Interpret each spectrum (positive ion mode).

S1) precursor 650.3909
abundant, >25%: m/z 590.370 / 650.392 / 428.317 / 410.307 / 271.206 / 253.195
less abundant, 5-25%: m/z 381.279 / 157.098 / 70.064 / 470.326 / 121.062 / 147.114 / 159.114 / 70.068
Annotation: Ion C35H56NO10+, likely [M+H]+ of C35H55NO10; structure open. Likely class: Steroids and steroid derivatives. Eluted at 8.2 min.
Peaks: 253.195 = C19H25+ | 271.206 = C19H27O+ | 381.279 = C26H37O2+ | 410.307 = C27H40NO2+ | 428.317 = C27H42NO3+ | 470.326 = C29H44NO4+ | 590.370 = C33H52NO8+ loss of C2H4O2 | 650.392 = precursor

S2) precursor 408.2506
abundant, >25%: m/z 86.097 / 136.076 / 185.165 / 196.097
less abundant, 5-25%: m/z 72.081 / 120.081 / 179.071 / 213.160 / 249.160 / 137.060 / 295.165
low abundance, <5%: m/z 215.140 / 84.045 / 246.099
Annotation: Ion C21H34N3O5+, likely [M+H]+ of C21H33N3O5; structure open. Likely class: Polypeptides. Eluted at 8.2 min.
Peaks: 72.081 = C4H10N+ | 84.045 = C4H6NO+ | 86.097 = C5H12N+ | 120.081 = C8H10N+ | 136.076 = C8H10NO+ | 137.060 = C8H9O2+ | 179.071 = C10H11O3+ | 185.165 = C10H21N2O+ | 196.097 = C10H14NO3+ | 213.160 = C11H21N2O2+ | 215.140 = C10H19N2O3+ | 249.160 = C14H21N2O2+ | 295.165 = C15H23N2O4+

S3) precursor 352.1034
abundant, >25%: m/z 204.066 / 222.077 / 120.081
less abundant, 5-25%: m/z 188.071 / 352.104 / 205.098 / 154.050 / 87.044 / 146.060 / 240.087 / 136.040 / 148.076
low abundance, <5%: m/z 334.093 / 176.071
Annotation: The ion is best explained as C16H18NO8+. Eluted at 8.2 min.
Peaks: 87.044 = C4H7O2+ | 120.081 = C8H10N+ | 136.040 = C7H6NO2+ | 146.060 = C9H8NO+ | 148.076 = C9H10NO+ | 154.050 = C7H8NO3+ | 188.071 = C11H10NO2+ | 204.066 = C11H10NO3+ | 222.077 = C11H12NO4+ | 240.087 = C11H14NO5+ | 352.104 = precursor

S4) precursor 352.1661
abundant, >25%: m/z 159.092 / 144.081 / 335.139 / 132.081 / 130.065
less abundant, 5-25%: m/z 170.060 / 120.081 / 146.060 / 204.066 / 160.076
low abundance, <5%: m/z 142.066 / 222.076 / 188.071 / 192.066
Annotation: Level 2: Trp-Phe | C20H21N3O3 | [M+H]+ | c1ccc2[nH]cc(CC(N)C(=O)NC(Cc3ccccc3)C(=O)O)c2c1. Class: Carboxylic acids and derivatives. Eluted at 8.3 min.
Peaks: 120.081 = C8H10N+ phenylalanine immonium | 130.065 = C9H8N+ indolylmethyl (quinolinium) | 132.081 = C9H10N+ | 142.066 = C10H8N+ | 144.081 = C10H10N+ | 146.060 = C9H8NO+ | 159.092 = C10H11N2+ tryptophan immonium | 160.076 = C10H10NO+ | 170.060 = C11H8NO+ | 188.071 = C11H10NO2+ | 192.066 = C10H10NO3+ | 335.139 = C20H19N2O3+ loss of NH3

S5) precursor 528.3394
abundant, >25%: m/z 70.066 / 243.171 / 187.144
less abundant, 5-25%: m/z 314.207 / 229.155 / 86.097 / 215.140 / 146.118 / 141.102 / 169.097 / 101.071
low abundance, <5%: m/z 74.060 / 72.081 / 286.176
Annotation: Ion C25H46N5O7+, likely [M+H]+ of C25H45N5O7; structure open. Likely class: Polypeptides. Eluted at 8.4 min.
Peaks: 70.066 = C4H8N+ | 86.097 = C5H12N+ | 101.071 = C4H9N2O+ | 141.102 = C7H13N2O+ | 146.118 = C7H16NO2+ | 169.097 = C8H13N2O2+ | 187.144 = C9H19N2O2+ | 215.140 = C10H19N2O3+ | 229.155 = C11H21N2O3+ | 243.171 = C12H23N2O3+ | 314.207 = C15H28N3O4+

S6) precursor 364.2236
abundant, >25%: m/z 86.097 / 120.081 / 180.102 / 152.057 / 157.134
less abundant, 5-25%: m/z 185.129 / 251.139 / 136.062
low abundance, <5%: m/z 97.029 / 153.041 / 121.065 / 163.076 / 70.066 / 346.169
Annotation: Ion C19H30N3O4+, likely [M+H]+ of C19H29N3O4; structure open. Eluted at 8.4 min.
Ranked candidates for C19H29N3O4 [M+H]+: COC(=O)C(Cc1ccccc1)NC(=O)C(C)NC(=O)C(N)CC(C)C (in silico), p=0.14 | COC(=O)C(Cc1ccccc1)NC(=O)C(CC(C)C)NC(=O)C(C)N (in silico), p=0.04 | something else, p=0.82
Peaks: 86.097 = C5H12N+ | 97.029 = C5H5O2+ | 120.081 = C8H10N+ | 121.065 = C8H9O+ | 157.134 = C8H17N2O+ | 163.076 = C10H11O2+ | 180.102 = C10H14NO2+ | 185.129 = C9H17N2O2+ | 251.139 = C13H19N2O3+

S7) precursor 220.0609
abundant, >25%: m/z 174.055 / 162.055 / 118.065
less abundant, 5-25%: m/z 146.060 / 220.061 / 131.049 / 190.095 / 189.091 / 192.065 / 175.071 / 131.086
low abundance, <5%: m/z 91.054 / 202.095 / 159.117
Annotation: Formula only (level 4): C11H9NO4, [M+H]+. Eluted at 8.4 min.
Peaks: 91.054 = C7H7+ | 118.065 = C8H8N+ | 131.049 = C9H7O+ loss of C2H3NO3 | 146.060 = C9H8NO+ loss of C2H2O3 | 162.055 = C9H8NO2+ loss of C2H2O2 | 174.055 = C10H8NO2+ loss of CH2O2 | 192.065 = C10H10NO3+ loss of CO | 220.061 = precursor

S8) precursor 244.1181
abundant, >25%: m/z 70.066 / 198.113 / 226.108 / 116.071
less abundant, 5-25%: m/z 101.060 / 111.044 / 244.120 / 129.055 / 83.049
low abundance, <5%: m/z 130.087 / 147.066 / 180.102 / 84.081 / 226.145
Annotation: Ion C11H18NO5+, likely [M+H]+ of C11H17NO5; structure open. Likely class: Carboxylic acids and derivatives. Eluted at 8.5 min.
Ranked candidates for C11H17NO5 [M+H]+: O=C(O)CCCCC(=O)N1CCCC1C(=O)O (in silico), p=0.20 | CC(CCC(=O)OC(=O)C1CCCN1)C(=O)O, p=0.03 | something else, p=0.77
Peaks: 70.066 = C4H8N+ | 83.049 = C5H7O+ | 101.060 = C5H9O2+ | 111.044 = C6H7O2+ | 116.071 = C5H10NO2+ | 129.055 = C6H9O3+ | 198.113 = C10H16NO3+ loss of CH2O2 | 226.108 = C11H16NO4+ loss of H2O | 244.120 = precursor

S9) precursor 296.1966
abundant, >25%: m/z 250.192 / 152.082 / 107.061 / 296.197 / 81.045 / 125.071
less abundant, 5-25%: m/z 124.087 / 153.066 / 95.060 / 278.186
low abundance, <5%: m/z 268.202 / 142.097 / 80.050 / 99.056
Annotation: Ion C15H26N3O3+, likely [M+H]+ of C15H25N3O3; structure open. Eluted at 8.5 min.
Peaks: 81.045 = C4H5N2+ | 95.060 = C5H7N2+ | 107.061 = C6H7N2+ | 124.087 = C6H10N3+ | 125.071 = C6H9N2O+ | 152.082 = C7H10N3O+ | 153.066 = C7H9N2O2+ | 250.192 = C14H24N3O+ loss of CH2O2 | 278.186 = C15H24N3O2+ loss of H2O | 296.197 = precursor

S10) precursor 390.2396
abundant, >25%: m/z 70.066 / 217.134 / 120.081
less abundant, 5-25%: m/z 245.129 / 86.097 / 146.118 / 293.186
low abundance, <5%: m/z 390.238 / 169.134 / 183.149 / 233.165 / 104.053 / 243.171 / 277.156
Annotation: Ion C21H32N3O4+, likely [M+H]+ of C21H31N3O4; structure open. Likely class: Carboxylic acids and derivatives. Eluted at 8.6 min.
Ranked candidates for C21H31N3O4 [M+H]+: COC(=O)C(CC(C)C)NC(=O)C(Cc1ccccc1)NC(=O)C1CCCN1 (in silico), p=0.11 | CCC(C)C(NC(=O)C(Cc1ccccc1)NC(=O)C1CCCN1)C(=O)OC (in silico), p=0.06 | something else, p=0.83
Peaks: 70.066 = C4H8N+ | 86.097 = C5H12N+ | 120.081 = C8H10N+ | 146.118 = C7H16NO2+ | 217.134 = C13H17N2O+ | 245.129 = C14H17N2O2+ | 293.186 = C16H25N2O3+ loss of C5H7NO | 390.238 = precursor

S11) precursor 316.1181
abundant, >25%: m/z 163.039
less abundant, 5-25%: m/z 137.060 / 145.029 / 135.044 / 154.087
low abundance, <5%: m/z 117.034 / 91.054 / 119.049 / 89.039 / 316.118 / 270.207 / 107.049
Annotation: Ion formula C17H18NO5+; adduct and structure open. Eluted at 8.6 min.
Peaks: 117.034 = C8H5O+ | 135.044 = C8H7O2+ | 137.060 = C8H9O2+ | 145.029 = C9H5O2+ | 154.087 = C8H12NO2+ | 163.039 = C9H7O3+ | 316.118 = precursor

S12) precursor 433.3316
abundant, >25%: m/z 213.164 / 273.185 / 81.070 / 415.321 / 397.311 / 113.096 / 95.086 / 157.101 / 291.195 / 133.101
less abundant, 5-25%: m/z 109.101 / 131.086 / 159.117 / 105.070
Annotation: Ion formula C27H45O4+; adduct and structure open. Eluted at 8.7 min.
Peaks: 81.070 = C6H9+ | 95.086 = C7H11+ | 105.070 = C8H9+ | 109.101 = C8H13+ | 113.096 = C7H13O+ | 131.086 = C10H11+ | 133.101 = C10H13+ | 157.101 = C12H13+ | 159.117 = C12H15+ | 213.164 = C16H21+ | 273.185 = C18H25O2+ | 291.195 = C18H27O3+ | 397.311 = C27H41O2+ loss of 2 H2O | 415.321 = C27H43O3+ loss of H2O

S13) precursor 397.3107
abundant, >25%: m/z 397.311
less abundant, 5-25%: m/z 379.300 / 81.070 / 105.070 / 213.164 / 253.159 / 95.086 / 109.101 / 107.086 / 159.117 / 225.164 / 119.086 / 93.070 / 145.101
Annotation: The ion is best explained as C27H41O2+. May be an in-source fragment of S12. Eluted at 8.7 min.
Peaks: 81.070 = C6H9+ | 93.070 = C7H9+ | 95.086 = C7H11+ | 105.070 = C8H9+ | 107.086 = C8H11+ | 109.101 = C8H13+ | 119.086 = C9H11+ | 145.101 = C11H13+ | 159.117 = C12H15+ | 213.164 = C16H21+ | 225.164 = C17H21+ | 253.159 = C18H21O+ | 379.300 = C27H39O+ loss of H2O | 397.311 = precursor

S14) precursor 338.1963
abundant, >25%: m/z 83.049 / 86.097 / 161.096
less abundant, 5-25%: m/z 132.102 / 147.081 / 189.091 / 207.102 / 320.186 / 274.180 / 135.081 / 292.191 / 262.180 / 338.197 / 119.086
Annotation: Ion formula C18H28NO5+; adduct and structure open. Likely class: Carboxylic acids and derivatives. Eluted at 8.7 min.
Ranked candidates for C18H27NO5 [M+H]+: CCC(C)C(NC(=O)CC1CCC(=O)C1CC=CCC=O)C(=O)O, p=0.12 | something else, p=0.88
Peaks: 83.049 = C5H7O+ | 86.097 = C5H12N+ | 119.086 = C9H11+ | 132.102 = C6H14NO2+ | 135.081 = C9H11O+ | 147.081 = C10H11O+ | 161.096 = C11H13O+ | 189.091 = C12H13O2+ | 207.102 = C12H15O3+ | 262.180 = C16H24NO2+ loss of C2H4O3 | 274.180 = C17H24NO2+ loss of CH2O2 + H2O | 292.191 = C17H26NO3+ loss of CH2O2 | 320.186 = C18H26NO4+ loss of H2O | 338.197 = precursor

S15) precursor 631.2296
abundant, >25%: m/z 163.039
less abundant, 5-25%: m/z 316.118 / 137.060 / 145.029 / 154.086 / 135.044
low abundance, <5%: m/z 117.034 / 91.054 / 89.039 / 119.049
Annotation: Ion formula C34H35N2O10+; adduct and structure open. Eluted at 8.8 min.
Ranked candidates for C17H17NO5 [2M+H]+: O=C(C=Cc1ccc(O)c(O)c1)NCCc1ccc(O)c(O)c1, p=0.30 | something else, p=0.70
Peaks: 135.044 = C8H7O2+ | 137.060 = C8H9O2+ | 145.029 = C9H5O2+ | 154.086 = C8H12NO2+ | 163.039 = C9H7O3+ | 316.118 = C17H18NO5+

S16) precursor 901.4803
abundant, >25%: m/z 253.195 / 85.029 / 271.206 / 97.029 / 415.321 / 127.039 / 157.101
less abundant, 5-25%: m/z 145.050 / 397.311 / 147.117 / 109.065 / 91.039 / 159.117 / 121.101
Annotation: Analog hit: Protodeltonin | CC(CCC1(O)OC2CC3C4CC=C5CC(OC6OC(CO)C(OC7OC(CO)C(O)C(O)C7O)C(O)C6OC6OC(C)C(O)C(O)C6O)CCC5(C)C4CCC3(C)C2C1C)COC1OC(CO)C(O)C(O)C1O | [M+H-H2O]+ | delta -146.0579 | -C6H10O4. That gives C45H73O18+. The formula is firmer than the structure. Eluted at 8.8 min.
Peaks: 85.029 = C4H5O2+ | 97.029 = C5H5O2+ | 109.065 = C7H9O+ | 121.101 = C9H13+ | 127.039 = C6H7O3+ | 145.050 = C6H9O4+ | 147.117 = C11H15+ | 157.101 = C12H13+ | 159.117 = C12H15+ | 253.195 = C19H25+ | 271.206 = C19H27O+ | 397.311 = C27H41O2+ | 415.321 = C27H43O3+

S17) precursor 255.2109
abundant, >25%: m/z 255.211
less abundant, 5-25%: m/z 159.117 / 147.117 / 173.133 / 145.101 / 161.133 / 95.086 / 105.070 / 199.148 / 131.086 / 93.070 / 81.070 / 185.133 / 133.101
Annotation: Ion formula C19H27+; adduct and structure open. Likely class: Steroids and steroid derivatives. Eluted at 8.8 min.
Peaks: 81.070 = C6H9+ | 93.070 = C7H9+ | 95.086 = C7H11+ | 105.070 = C8H9+ | 131.086 = C10H11+ | 133.101 = C10H13+ | 145.101 = C11H13+ | 147.117 = C11H15+ | 159.117 = C12H15+ loss of C7H12 | 161.133 = C12H17+ loss of C7H10 | 173.133 = C13H17+ loss of C6H10 | 185.133 = C14H17+ loss of C5H10 | 199.148 = C15H19+ loss of C4H8 | 255.211 = precursor

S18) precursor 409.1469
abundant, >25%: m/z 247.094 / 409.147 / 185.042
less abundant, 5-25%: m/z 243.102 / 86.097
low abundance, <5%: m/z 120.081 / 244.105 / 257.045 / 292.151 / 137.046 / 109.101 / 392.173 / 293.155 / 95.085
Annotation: Ion C18H26NaO9+, likely [M+Na]+ of C18H26O9; structure open. Eluted at 8.9 min.
Peaks: 185.042 = C6H10NaO5+ | 243.102 = C15H15O3+ | 247.094 = C12H16NaO4+ | 409.147 = precursor

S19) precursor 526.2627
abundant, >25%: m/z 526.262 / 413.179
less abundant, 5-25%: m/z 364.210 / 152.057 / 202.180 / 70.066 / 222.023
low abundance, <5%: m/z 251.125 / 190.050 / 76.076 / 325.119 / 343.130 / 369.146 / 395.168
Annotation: Ion C24H41NNaO10+, likely [M+Na]+ of C24H41NO10; structure open. Eluted at 8.9 min.
Peaks: 70.066 = C4H8N+ | 76.076 = C3H10NO+ | 190.050 = C10H8NO3+ | 202.180 = C11H24NO2+ | 222.023 = C4H9NNaO8+ | 251.125 = C12H20NaO4+ | 364.210 = C18H31NNaO5+ | 395.168 = C18H28NaO8+ | 413.179 = C18H30NaO9+ | 526.262 = precursor

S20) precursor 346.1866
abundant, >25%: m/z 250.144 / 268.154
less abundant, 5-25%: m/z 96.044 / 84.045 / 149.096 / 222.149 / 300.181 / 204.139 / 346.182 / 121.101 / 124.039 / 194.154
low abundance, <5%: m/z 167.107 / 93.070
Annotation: Ion formula C16H28NO7+; adduct and structure open. Likely class: Carboxylic acids and derivatives. Eluted at 8.9 min.
Peaks: 84.045 = C4H6NO+ | 93.070 = C7H9+ | 96.044 = C5H6NO+ | 121.101 = C9H13+ | 124.039 = C6H6NO2+ | 149.096 = C10H13O+ | 167.107 = C10H15O2+ | 194.154 = C12H20NO+ | 204.139 = C13H18NO+ | 222.149 = C13H20NO2+ | 250.144 = C14H20NO3+ loss of C2H8O4 | 268.154 = C14H22NO4+ loss of C2H6O3 | 300.181 = C15H26NO5+ loss of CH2O2

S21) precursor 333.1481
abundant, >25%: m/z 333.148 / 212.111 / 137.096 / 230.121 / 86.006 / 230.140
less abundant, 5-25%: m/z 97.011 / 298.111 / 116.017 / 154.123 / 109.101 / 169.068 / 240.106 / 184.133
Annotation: Ion C14H25N2O5S+, likely [M+H]+ of C14H24N2O5S; structure open. Likely class: Carboxylic acids and derivatives. Eluted at 9.0 min.
Ranked candidates for C14H24N2O5S [M+H]+: O=C(O)CCCCCCCC1NC(C(=O)NCC(=O)O)CS1 (in silico), p=0.17 | something else, p=0.83
Peaks: 86.006 = C3H4NS+ | 97.011 = C5H5S+ | 109.101 = C8H13+ | 116.017 = C4H6NOS+ | 137.096 = C9H13O+ | 154.123 = C9H16NO+ | 169.068 = C9H13OS+ | 184.133 = C10H18NO2+ | 212.111 = C11H18NOS+ | 230.121 = C11H20NO2S+ | 230.140 = C11H20NO4+ | 240.106 = C12H18NO2S+ loss of C2H7NO3 | 298.111 = C14H20NO4S+ loss of H2O + NH3 | 333.148 = precursor

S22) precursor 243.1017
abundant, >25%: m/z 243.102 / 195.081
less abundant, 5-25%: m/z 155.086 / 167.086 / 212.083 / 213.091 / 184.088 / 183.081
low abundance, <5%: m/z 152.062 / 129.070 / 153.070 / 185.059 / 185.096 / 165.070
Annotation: Ion formula C15H15O3+; adduct and structure open. Eluted at 9.0 min.
Peaks: 129.070 = C10H9+ | 153.070 = C12H9+ loss of C3H6O3 | 155.086 = C12H11+ loss of C3H4O3 | 165.070 = C13H9+ loss of C2H6O3 | 167.086 = C13H11+ loss of C2H4O3 | 183.081 = C13H11O+ loss of C2H4O2 | 184.088 = C13H12O+• | 185.059 = C12H9O2+ loss of C3H6O | 185.096 = C13H13O+ loss of C2H2O2 | 195.081 = C14H11O+ loss of CH4O2 | 212.083 = C14H12O2+• | 213.091 = C14H13O2+ loss of CH2O | 243.102 = precursor

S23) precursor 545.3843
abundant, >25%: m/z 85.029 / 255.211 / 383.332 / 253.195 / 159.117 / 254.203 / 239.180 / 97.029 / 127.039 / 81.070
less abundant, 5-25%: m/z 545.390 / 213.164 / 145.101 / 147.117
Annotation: Ion formula C33H53O6+; adduct and structure open. Likely class: Steroids and steroid derivatives. Eluted at 9.0 min.
Peaks: 81.070 = C6H9+ | 85.029 = C4H5O2+ | 97.029 = C5H5O2+ | 127.039 = C6H7O3+ | 145.101 = C11H13+ | 147.117 = C11H15+ | 159.117 = C12H15+ | 213.164 = C16H21+ | 239.180 = C18H23+ | 253.195 = C19H25+ | 254.203 = C19H26+• | 255.211 = C19H27+ | 383.332 = C27H43O+ | 545.390 = precursor

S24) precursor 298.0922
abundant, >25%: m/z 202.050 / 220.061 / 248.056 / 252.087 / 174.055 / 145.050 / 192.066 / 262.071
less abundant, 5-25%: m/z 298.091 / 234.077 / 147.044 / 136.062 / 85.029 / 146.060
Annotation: Ion C13H16NO7+, likely [M+H]+ of C13H15NO7; structure open. Likely class: Carboxylic acids and derivatives. Eluted at 9.1 min.
Peaks: 85.029 = C4H5O2+ | 145.050 = C6H9O4+ | 146.060 = C9H8NO+ | 147.044 = C9H7O2+ | 174.055 = C10H8NO2+ | 192.066 = C10H10NO3+ | 202.050 = C11H8NO3+ loss of C2H8O4 | 220.061 = C11H10NO4+ loss of C2H6O3 | 234.077 = C12H12NO4+ loss of CH2O2 + H2O | 248.056 = C12H10NO5+ loss of CH6O2 | 252.087 = C12H14NO5+ loss of CH2O2 | 262.071 = C13H12NO5+ loss of 2 H2O | 298.091 = precursor

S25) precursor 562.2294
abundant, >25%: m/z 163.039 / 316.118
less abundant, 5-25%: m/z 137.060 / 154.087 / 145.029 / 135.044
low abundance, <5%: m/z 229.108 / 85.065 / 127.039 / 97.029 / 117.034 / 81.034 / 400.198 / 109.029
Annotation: Ion C28H36NO11+, likely [M+H]+ of C28H35NO11; structure open. Likely class: Organooxygen compounds. Eluted at 9.2 min.
Peaks: 135.044 = C8H7O2+ | 137.060 = C8H9O2+ | 145.029 = C9H5O2+ | 154.087 = C8H12NO2+ | 163.039 = C9H7O3+ | 316.118 = C17H18NO5+

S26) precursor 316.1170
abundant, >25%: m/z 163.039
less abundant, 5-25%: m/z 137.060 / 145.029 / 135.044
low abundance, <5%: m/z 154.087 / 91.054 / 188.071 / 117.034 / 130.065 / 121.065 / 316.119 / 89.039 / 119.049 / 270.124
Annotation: Ion formula C17H18NO5+; adduct and structure open. Possibly an in-source product of S25. Eluted at 9.2 min.
Peaks: 91.054 = C7H7+ | 135.044 = C8H7O2+ | 137.060 = C8H9O2+ | 145.029 = C9H5O2+ | 154.087 = C8H12NO2+ | 163.039 = C9H7O3+ | 188.071 = C11H10NO2+ | 316.119 = precursor

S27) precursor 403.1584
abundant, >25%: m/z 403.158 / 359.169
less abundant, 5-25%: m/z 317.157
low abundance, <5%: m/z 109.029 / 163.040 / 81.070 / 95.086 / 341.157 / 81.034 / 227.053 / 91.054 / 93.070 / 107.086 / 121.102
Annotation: Ion C16H28NaO10+, likely [M+Na]+ of C16H28O10; structure open. Eluted at 9.2 min.
Peaks: 81.070 = C6H9+ | 109.029 = C6H5O2+ | 163.040 = C9H7O3+ | 317.157 = C13H26NaO7+ loss of C3H2O3 | 359.169 = C15H28NaO8+ loss of CO2 | 403.158 = precursor

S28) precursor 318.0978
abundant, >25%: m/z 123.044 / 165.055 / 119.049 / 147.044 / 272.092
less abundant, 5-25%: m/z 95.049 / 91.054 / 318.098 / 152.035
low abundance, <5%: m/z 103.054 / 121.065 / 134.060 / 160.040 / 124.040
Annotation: Ion C16H16NO6+, likely [M+H]+ of C16H15NO6; structure open. Likely class: Carboxylic acids and derivatives. Eluted at 9.2 min.
Ranked candidates for C16H15NO6 [M+H]+: O=C(O)c1ccc(O)c(NC(Cc2ccc(O)cc2)C(=O)O)c1, p=0.30 | something else, p=0.70
Peaks: 91.054 = C7H7+ | 95.049 = C6H7O+ | 119.049 = C8H7O+ | 123.044 = C7H7O2+ | 147.044 = C9H7O2+ | 152.035 = C7H6NO3+ | 165.055 = C9H9O3+ | 272.092 = C15H14NO4+ loss of CH2O2 | 318.098 = precursor

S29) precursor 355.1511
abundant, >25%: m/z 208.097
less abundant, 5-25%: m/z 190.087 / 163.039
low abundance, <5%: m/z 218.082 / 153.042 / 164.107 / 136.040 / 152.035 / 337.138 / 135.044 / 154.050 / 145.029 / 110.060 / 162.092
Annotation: Ion C16H23N2O7+, likely [M+H]+ of C16H22N2O7; structure open. Likely class: Carboxylic acids and derivatives. Eluted at 9.3 min.
Ranked candidates for C16H22N2O7 [M+H]+: CC(C)C(Nc1cc(C(=O)O)ccc1O)C(=O)NC(C(=O)O)C(C)O (in silico), p=0.18 | something else, p=0.82
Peaks: 163.039 = C9H7O3+ | 190.087 = C11H12NO2+ | 208.097 = C11H14NO3+ | 218.082 = C12H12NO3+

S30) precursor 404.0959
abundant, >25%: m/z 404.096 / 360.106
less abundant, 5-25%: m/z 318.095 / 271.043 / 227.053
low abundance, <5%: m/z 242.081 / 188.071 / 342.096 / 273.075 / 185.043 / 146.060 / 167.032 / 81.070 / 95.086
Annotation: Ion C17H19NNaO9+, likely [M+Na]+ of C17H19NO9; structure open. Likely class: Organooxygen compounds. Eluted at 9.4 min.
Peaks: 185.043 = C6H10NaO5+ | 188.071 = C11H10NO2+ | 227.053 = C8H12NaO6+ | 242.081 = C14H12NO3+ | 271.043 = C9H12NaO8+ | 273.075 = C13H14NaO5+ | 318.095 = C14H17NNaO6+ loss of C3H2O3 | 342.096 = C16H17NNaO6+ loss of CH2O3 | 360.106 = C16H19NNaO7+ loss of CO2 | 404.096 = precursor

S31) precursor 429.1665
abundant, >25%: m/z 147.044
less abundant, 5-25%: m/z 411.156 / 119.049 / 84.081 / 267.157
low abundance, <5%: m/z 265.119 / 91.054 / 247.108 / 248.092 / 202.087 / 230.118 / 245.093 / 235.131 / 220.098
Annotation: Ion C22H25N2O7+, likely [M+H]+ of C22H24N2O7; structure open. Eluted at 9.4 min.
Peaks: 84.081 = C5H10N+ | 119.049 = C8H7O+ | 147.044 = C9H7O2+ | 265.119 = C13H17N2O4+ | 411.156 = C22H23N2O6+ loss of H2O

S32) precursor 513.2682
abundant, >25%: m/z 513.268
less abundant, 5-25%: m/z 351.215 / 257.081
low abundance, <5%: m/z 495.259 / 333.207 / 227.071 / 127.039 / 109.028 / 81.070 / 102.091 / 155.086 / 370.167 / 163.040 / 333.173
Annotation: Ion C24H42NaO10+, likely [M+Na]+ of C24H42O10; structure open. Eluted at 9.4 min.
Ranked candidates for C24H42O10 [M+Na]+: Gliomasolide B, CCCCCC1CCCCCC(OC2OC(CO)C(O)C(O)C2O)CC(O)C(O)C=CC(=O)O1, p=0.28 | something else, p=0.72
Peaks: 81.070 = C6H9+ | 109.028 = C6H5O2+ | 127.039 = C6H7O3+ | 155.086 = C12H11+ | 227.071 = C14H11O3+ | 257.081 = C15H13O4+ | 351.215 = C18H32NaO5+ | 495.259 = C24H40NaO9+ loss of H2O | 513.268 = precursor

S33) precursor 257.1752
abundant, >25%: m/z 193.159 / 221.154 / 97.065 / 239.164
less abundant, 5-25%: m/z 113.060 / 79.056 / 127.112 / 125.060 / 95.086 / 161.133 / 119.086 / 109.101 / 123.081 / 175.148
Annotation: Ion formula C14H25O4+; adduct and structure open. Eluted at 9.4 min.
Peaks: 95.086 = C7H11+ | 97.065 = C6H9O+ | 109.101 = C8H13+ | 113.060 = C6H9O2+ | 119.086 = C9H11+ | 123.081 = C8H11O+ | 125.060 = C7H9O2+ | 127.112 = C8H15O+ | 161.133 = C12H17+ loss of C2H8O4 | 175.148 = C13H19+ loss of CH6O4 | 193.159 = C13H21O+ loss of CH2O2 + H2O | 221.154 = C14H21O2+ loss of 2 H2O | 239.164 = C14H23O3+ loss of H2O

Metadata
Organism or sample type: Solanum lycopersicum
Mass spectrometer: Q Exactive
Sample: material: Locular Tissue; method: Scherzo column, positive ESI, Q Exactive; extract: methanol-water (1:1)
Project: Tomato Endophyte Positive Mode
